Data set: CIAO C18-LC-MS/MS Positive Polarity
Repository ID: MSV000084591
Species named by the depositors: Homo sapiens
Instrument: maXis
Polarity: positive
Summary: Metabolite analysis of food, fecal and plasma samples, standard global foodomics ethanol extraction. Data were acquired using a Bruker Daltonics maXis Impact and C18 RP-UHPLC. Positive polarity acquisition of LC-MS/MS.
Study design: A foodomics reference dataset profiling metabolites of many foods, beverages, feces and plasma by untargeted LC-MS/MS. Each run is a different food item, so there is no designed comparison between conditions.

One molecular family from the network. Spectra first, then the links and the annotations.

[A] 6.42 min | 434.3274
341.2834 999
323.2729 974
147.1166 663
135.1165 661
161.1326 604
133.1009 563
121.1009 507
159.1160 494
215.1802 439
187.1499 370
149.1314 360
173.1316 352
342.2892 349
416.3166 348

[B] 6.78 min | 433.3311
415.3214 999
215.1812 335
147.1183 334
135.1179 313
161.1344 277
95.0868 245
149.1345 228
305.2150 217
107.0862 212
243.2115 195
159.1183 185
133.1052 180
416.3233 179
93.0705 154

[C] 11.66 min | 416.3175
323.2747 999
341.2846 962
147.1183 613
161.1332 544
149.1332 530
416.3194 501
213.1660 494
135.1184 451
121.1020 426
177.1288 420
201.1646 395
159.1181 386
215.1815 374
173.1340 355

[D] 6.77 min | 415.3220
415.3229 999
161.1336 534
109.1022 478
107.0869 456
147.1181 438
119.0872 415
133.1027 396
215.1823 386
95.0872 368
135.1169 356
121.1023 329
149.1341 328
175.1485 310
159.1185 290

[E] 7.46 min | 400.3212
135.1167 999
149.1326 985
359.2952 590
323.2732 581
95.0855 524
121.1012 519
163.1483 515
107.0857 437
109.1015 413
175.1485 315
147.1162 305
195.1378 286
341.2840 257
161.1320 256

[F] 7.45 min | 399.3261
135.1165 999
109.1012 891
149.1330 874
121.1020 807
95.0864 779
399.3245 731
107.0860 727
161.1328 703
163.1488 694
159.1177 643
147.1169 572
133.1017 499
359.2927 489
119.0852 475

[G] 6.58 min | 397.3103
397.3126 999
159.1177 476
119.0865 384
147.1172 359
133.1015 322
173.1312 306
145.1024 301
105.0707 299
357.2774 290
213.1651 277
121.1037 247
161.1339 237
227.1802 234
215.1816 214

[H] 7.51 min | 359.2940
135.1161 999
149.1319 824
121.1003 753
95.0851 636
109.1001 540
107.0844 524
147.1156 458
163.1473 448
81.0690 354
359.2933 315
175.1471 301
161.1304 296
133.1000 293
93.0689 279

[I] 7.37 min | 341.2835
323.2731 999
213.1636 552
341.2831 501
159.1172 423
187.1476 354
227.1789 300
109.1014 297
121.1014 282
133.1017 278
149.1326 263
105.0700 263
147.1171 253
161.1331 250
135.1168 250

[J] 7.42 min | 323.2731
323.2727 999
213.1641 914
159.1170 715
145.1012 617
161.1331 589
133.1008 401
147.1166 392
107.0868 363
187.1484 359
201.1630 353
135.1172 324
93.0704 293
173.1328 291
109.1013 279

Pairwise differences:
F = H +C3H4 (40.0321)
E = F +N -CH (0.9951)
F = G +H2 (2.0158)
D = F +O (15.9958)
C = E +O (15.9963)
C = I +C2H5NO2 (75.0340)
A = C +H2O (18.0099)
I = J +H2O (18.0104)
B = I +C3H8O3 (92.0476)

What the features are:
H: C24H40O3, seen as [M+H-H2O]+. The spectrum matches Lithocholic acid, CC(CCC(=O)O)C1CCC2C3CCC4CC(O)CCC4(C)C3CCC12C (MSI level 2). Class: Steroids and steroid derivatives.
F: Ion formula C27H43O2+; adduct and structure open. Class: Steroids and steroid derivatives.
E: Ion formula C26H42NO2+; adduct and structure open. Class: Steroids and steroid derivatives.
G: Ion formula C27H41O2+; adduct and structure open. Class: Steroids and steroid derivatives. Estimated probability 0.99.
D: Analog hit: ChenoDeoxyCholic acid | CC(CCC(=O)O)C1CCC2C3C(O)CC4CC(O)CCC4(C)C3CCC12C | [M+H-2H2O]+ | delta +58.0419 | +C3H6O. 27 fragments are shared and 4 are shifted. That gives C27H43O3+. The link is tentative. Co-elutes with B, which gives this ion as a fragment: possibly formed in the source.
C: Ion formula C26H42NO3+; adduct and structure open. Class: Steroids and steroid derivatives.
I: Ion formula C24H37O+; adduct and structure open. Class: Steroids and steroid derivatives.
A: Formula C26H43NO4, ion [M+H]+. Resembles Glycolithocholic acid (CC(CCC(=O)NCC(=O)O)C1CCC2C3CCC4CC(O)CCC4(C)C3CCC12C) but not peak for peak; possibly an isomer. (Lipids and lipid-like molecules / Steroids and steroid derivatives)
J: Ion formula C24H35+; adduct and structure open. May be an in-source fragment of I.
B: Ion formula C27H45O4+; adduct and structure open. Class: Steroids and steroid derivatives. Estimated probability 1.00.
